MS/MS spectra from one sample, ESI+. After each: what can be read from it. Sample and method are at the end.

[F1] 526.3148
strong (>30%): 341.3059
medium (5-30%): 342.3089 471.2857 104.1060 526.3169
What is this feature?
Ion formula C24H49NO9P+; adduct and structure open. Class: Glycerophospholipids. RT 8.2 min.

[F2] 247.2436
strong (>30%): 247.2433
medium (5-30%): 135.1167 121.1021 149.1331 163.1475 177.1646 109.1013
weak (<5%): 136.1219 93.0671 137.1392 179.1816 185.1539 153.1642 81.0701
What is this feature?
Peaks explained: 149.1331 C11H17+, 135.1167 C10H15+, 121.1021 C9H13+. Ion formula C18H31+; adduct and structure open. RT 10.5 min.

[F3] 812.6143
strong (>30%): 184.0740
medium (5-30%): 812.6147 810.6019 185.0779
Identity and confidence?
C46H87NO8P+; most likely C46H86NO8P as [M+H]+. No structure assigned. Class: Glycerophospholipids. RT 12.0 min.

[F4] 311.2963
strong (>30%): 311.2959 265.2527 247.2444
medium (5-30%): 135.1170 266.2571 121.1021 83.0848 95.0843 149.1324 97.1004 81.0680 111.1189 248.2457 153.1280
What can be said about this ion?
Peaks explained: 265.2527 C18H33O+, 135.1170 C10H15+. Ion formula C20H39O2+; adduct and structure open. Class: Fatty Acyls. May be an in-source fragment. RT 12.3 min.

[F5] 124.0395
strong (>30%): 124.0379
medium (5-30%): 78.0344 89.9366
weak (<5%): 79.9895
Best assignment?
[M+H]+ of C6H5NO2: Picolinic acid, O=C(O)c1ccccn1. Class: Pyridines and derivatives. RT 6.6 min.
Chance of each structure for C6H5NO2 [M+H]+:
Picolinic acid, O=C(O)c1ccccn1 (0.90)
other (0.10)

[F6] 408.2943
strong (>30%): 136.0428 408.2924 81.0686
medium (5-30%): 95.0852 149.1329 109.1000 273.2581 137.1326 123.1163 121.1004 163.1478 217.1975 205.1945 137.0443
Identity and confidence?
C24H42NO2S+; most likely C24H41NO2S as [M+H]+. No structure assigned. Class: Prenol lipids. RT 8.2 min.
Chance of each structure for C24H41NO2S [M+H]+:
COC(=O)C(N)CSCC=C(C)CCC=C(C)CCC=C(C)CCC=C(C)C (0.33)
COC(=O)C(CS)NCC=C(C)CCC=C(C)CCC=C(C)CCC=C(C)C (0.05)
COC(=O)C(N)CSC(C=C(C)CCC=C(C)C)CC=C(C)CCC=C(C)C (0.03)
other (0.59)

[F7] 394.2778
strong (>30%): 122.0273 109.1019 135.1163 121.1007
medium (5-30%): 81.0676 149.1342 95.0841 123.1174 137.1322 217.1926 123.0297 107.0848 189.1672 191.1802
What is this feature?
C23H40NO2S+; most likely C23H39NO2S as [M+H]+. No structure assigned. Class: Prenol lipids. RT 7.7 min.
Chance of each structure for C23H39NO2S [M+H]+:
S-geranylgeranyl-cysteine, CC(C)=CCCC(C)=CCCC(C)=CCCC(C)=CCSCC(N)C(=O)O (0.46)
CC(C)=CCCC(C)=CCCC(C)=CCCC(C)=CCNC(CS)C(=O)O (0.05)
CC(C)=CCCC(C)=CCC(C=C(C)CCC=C(C)C)SCC(N)C(=O)O (0.05)
CC(C)=CCCC(C)=CCCC(C)=CCCC(C)=CCOC(=O)C(N)CS (0.03)
other (0.41)

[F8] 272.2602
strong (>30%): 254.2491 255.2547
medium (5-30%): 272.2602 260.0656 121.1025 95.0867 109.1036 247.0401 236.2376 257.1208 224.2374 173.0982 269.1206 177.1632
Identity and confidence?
Assigned ions: 254.2491 C16H32NO+, 236.2376 C16H30N+, 224.2374 C15H30N+, 177.1632 C13H21+. Ion formula C16H34NO2+; adduct and structure open. RT 6.1 min.

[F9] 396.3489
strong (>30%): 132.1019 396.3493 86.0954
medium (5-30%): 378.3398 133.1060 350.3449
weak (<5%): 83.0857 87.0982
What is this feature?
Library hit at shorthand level: FA 18:1 amide of leucine | C24H45NO3 | [M+H]+. (N-acyl amide). RT 10.5 min.

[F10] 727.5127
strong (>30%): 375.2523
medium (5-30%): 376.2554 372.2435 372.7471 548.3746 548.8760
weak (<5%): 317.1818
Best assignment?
Ion formula C42H72NaO8+; adduct and structure open. RT 8.6 min.

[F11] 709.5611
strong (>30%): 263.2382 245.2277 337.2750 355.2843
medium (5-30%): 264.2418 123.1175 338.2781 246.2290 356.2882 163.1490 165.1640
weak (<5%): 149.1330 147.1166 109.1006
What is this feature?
Main product ions: 263.2382 C18H31O+, 245.2277 C18H29+. Ion formula C42H77O8+; adduct and structure open. RT 9.2 min.

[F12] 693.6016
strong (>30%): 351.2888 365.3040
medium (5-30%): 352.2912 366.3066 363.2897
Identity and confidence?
Not annotated. RT 10.5 min.

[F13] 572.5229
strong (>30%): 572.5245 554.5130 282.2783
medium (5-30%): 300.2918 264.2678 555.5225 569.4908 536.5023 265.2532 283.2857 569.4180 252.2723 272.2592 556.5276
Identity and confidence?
C34H70NO5+; most likely C34H69NO5 as [M+H]+. No structure assigned. RT 12.8 min.

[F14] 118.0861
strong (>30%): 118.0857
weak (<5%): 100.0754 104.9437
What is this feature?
Ion formula C5H12NO2+; adduct and structure open. RT 10.7 min.

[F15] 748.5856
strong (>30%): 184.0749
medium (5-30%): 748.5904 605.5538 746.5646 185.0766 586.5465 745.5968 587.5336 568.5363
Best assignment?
Main product ions: 605.5538 C39H73O4+, 184.0749 C12H10NO+. [M+H]+ of PC 33:0, C41H82NO8P (rule-based lipid annotation). Only the total of carbons and double bonds is known. RT 12.4 min.

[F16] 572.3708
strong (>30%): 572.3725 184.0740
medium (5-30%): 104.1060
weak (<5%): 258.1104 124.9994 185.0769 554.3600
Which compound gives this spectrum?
Level 3: LPC 22:4 | C30H54NO7P | [M+H]+. RT 8.0 min.

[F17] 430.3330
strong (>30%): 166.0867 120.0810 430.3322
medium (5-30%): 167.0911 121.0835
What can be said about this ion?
Main product ions: 166.0867 C9H12NO2+, 120.0810 C8H10N+. C27H44NO3+; most likely C27H43NO3 as [M+H]+. No structure assigned. Class: Carboxylic acids and derivatives. RT 10.5 min.

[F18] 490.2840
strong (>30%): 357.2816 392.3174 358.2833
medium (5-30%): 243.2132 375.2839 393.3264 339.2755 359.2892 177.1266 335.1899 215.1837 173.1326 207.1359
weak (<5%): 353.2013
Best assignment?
Fragments: 392.3174 C24H42NO3+, 357.2816 C21H41O2S+, 243.2132 C15H31S+. Ion formula C24H44NO7S+; adduct and structure open. Class: Steroids and steroid derivatives. RT 5.6 min.

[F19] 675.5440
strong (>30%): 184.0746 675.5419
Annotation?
SM 32:1;O2, C37H75N2O6P, [M+H]+; sphingomyelin by its class-specific fragments. RT 11.5 min.

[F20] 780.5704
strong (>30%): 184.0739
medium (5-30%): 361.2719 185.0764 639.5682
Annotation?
Ion formula C43H84KNO6P+; adduct and structure open. Another ion of the same compound would help confirm this. RT 12.6 min.

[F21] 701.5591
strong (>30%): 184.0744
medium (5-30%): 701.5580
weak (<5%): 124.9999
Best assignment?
Fragment formulas: 184.0744 C5H15NO4P+, 124.9999 C2H6O4P+. Fragments are those of a sphingomyelin. Mass fits SM 34:2;O2, C39H77N2O6P, as [M+H]+. RT 11.6 min.

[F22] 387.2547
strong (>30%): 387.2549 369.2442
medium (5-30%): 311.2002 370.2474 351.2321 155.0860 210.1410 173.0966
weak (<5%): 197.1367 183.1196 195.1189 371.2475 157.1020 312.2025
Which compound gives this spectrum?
Fragment formulas: 369.2442 C24H33O3+, 351.2321 C24H31O2+, 311.2002 C21H27O2+, 173.0966 C12H13O+, 157.1020 C12H13+, 155.0860 C12H11+. Ion formula C24H35O4+; adduct and structure open. Class: Steroids and steroid derivatives. RT 5.9 min.
Chance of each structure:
12alpha-hydroxy-3-oxochola-4,6-dien-24-oate, CC(CCC(=O)O)C1CCC2C3C=CC4=CC(=O)CCC4(C)C3CC(O)C12C as [M+H]+ (0.30)
7alpha,12alpha-dihydroxy-3-oxochol-4-en-24-oate, CC(CCC(=O)O)C1CCC2C3C(O)CC4=CC(=O)CCC4(C)C3CC(O)C12C as [M+H-H2O]+ (0.05)
other (0.65)

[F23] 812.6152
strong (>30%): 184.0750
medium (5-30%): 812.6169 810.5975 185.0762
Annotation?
Lipid: PC 38:3 (C46H86NO8P, [M+H]+). RT 12.7 min.

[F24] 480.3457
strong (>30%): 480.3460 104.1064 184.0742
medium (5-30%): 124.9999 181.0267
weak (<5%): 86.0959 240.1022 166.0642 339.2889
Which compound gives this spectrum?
Assigned ions: 184.0742 C5H15NO4P+, 124.9999 C2H6O4P+, 104.1064 C5H14NO+. C24H51NO6P+; most likely C24H50NO6P as [M+H]+. No structure assigned. Class: Glycerophospholipids. RT 8.0 min.

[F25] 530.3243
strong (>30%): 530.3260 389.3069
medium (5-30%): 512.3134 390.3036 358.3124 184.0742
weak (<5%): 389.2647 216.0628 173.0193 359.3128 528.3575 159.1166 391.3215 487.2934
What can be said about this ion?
Ion formula C27H49NO7P+; adduct and structure open. Class: Glycerophospholipids. RT 7.9 min.

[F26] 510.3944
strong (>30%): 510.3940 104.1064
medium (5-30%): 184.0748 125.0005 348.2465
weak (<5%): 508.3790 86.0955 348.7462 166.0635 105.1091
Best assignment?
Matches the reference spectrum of LPC O-18:0: C26H56NO6P, ion [M+H]+. Class: ether lysophosphatidylcholine. RT 8.7 min.

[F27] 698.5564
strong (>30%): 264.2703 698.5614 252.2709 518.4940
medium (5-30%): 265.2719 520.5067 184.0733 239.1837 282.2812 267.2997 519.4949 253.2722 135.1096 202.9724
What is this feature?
Lipid: HexCer 18:1;O2/16:1 (C40H75NO8, [M+H]+). RT 12.3 min.

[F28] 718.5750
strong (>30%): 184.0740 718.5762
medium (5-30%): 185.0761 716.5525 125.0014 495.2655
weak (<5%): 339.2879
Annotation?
Assigned ions: 339.2879 C21H39O3+, 184.0740 C5H15NO4P+. [M+H]+ of PC O-32:1, C40H80NO7P (rule-based lipid annotation). RT 11.7 min.

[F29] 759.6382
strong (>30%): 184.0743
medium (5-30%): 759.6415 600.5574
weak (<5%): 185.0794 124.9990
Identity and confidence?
Level 3: SM 38:1;O2 | C43H87N2O6P | [M+H]+. RT 12.6 min.

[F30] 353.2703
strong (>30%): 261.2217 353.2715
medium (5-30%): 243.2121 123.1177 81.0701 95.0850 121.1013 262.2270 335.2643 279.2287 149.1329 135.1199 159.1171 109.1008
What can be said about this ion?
Level 3: C21H36O4 | [M+H]+ | MG 18:3 or isomer. Belongs to monoacylglycerol. RT 8.5 min.

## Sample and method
Species: Mus musculus
Acquired on: maXis
Study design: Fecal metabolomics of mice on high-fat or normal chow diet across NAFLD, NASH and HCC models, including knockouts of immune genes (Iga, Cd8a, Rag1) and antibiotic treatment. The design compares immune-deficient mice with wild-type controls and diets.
This injection: material: feces; genotype: Iga knockout; antibiotics: none; extract: ethanol-water (9:1); strain: C57Bl/6; time: 11 months; method: reverse phase C18, ESI positive, maXis Impact HD; treatment: high-fat diet; health: obese no IgA
Dataset: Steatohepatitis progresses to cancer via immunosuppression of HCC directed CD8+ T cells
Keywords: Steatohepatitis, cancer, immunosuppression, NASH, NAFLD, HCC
